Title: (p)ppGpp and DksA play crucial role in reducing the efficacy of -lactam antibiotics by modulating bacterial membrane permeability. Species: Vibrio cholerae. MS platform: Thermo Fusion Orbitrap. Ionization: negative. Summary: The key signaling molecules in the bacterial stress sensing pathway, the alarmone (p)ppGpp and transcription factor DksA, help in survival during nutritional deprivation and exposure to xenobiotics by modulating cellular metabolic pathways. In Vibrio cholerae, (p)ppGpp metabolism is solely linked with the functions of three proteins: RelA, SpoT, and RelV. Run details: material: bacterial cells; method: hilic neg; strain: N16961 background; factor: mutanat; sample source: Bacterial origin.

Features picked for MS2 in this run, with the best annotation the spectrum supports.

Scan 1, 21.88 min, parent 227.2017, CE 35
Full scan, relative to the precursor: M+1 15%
59.0135,747 C2H3O2-;73.8743,125
75.0985,95;94.9246,131
166.9834,198;189.7846,110
227.2013,999 C14H27O2- (precursor)
What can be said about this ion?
Ion formula C14H27O2-; adduct and structure open. Likely class: Fatty Acyls. Estimated probability 1.00.

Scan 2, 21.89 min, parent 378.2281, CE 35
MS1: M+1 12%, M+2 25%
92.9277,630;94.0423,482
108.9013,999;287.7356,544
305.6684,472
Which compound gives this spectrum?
No annotation.

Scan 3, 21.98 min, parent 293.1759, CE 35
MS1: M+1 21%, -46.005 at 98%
68.9563,124;111.9740,150
165.0657,136;196.0799,127
205.7834,117;220.1462,468 C14H20O2-•
221.1543,999 C14H21O2-;236.1048,416 C13H16O4-•
290.9059,125
What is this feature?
Ion formula C17H25O4-; adduct and structure open. Estimated probability 1.00.

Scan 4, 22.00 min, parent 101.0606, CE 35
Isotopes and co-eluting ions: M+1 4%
59.0135,999 C2H3O2-;64.9665,126
78.9413,120;101.0602,436 C5H9O2- (precursor)
Best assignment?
Ion formula C5H9O2-; adduct and structure open. Estimated probability 0.96.

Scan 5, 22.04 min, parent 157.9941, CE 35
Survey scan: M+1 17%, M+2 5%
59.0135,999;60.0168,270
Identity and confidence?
Unassigned.

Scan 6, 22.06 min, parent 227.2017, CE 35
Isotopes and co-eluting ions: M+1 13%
59.0135,700 C2H3O2-;71.0734,123
168.8017,114;227.2012,999 C14H27O2- (precursor)
What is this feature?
Ion formula C14H27O2-; adduct and structure open. Estimated probability 1.00.

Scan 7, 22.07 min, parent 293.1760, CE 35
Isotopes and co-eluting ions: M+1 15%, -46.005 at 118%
110.8986,166;117.8517,126
188.0565,131;220.1465,321 C14H20O2-•
221.1543,999 C14H21O2-;236.1051,316 C13H16O4-•
253.2930,137;293.1790,163
What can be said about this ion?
Ion formula C17H25O4-; adduct and structure open. Estimated probability 1.00.

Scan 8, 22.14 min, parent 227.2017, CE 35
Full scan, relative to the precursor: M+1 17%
59.0135,650 C2H3O2-;81.0454,94
103.0931,80;227.2011,999 C14H27O2- (precursor)
What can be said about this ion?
Ion formula C14H27O2-; adduct and structure open. Estimated probability 1.00.

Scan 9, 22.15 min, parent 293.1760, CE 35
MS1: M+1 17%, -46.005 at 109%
109.9329,152;220.1461,490 C14H20O2-•
221.1544,999 C14H21O2-;236.1047,581 C13H16O4-•
Which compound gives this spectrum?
Ion formula C17H25O4-; adduct and structure open. Estimated probability 1.00.

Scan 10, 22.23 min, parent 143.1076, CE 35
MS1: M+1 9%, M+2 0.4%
59.0135,999 C2H3O2-;143.1073,420 C8H15O2- (precursor)
Which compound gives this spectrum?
C8H15O2-; most likely C8H16O2 as [M-H]-. No structure assigned. Estimated probability 0.96.
Possible structures for C8H16O2 [M-H]- (probability): Hexyl acetate, CCCCCCOC(C)=O: 0.25 | none of these: 0.75

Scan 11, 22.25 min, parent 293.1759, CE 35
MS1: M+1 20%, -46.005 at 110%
69.0755,145;71.0135,119 C3H3O2-
96.9830,116;220.1460,319 C14H20O2-•
221.1540,999 C14H21O2-;236.1048,580 C13H16O4-•
Annotation?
Ion formula C17H25O4-; adduct and structure open. Estimated probability 1.00.

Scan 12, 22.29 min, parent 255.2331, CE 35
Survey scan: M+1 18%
59.0135,403 C2H3O2-;65.9870,17
65.9966,22;84.8672,19
145.8273,19;148.8171,19
156.9901,39;160.2041,21
205.1069,18;255.2326,999 C16H31O2- (precursor)
What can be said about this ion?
C16H31O2-; most likely C16H32O2 as [M-H]-. No structure assigned. Estimated probability 0.95.
Possible structures for C16H32O2 [M-H]- (probability): Tetradecyl acetate, CCCCCCCCCCCCCCOC(C)=O: 0.15 | tetradecan-2-yl acetate, CCCCCCCCCCCCC(C)OC(C)=O: 0.05 | none of these: 0.80
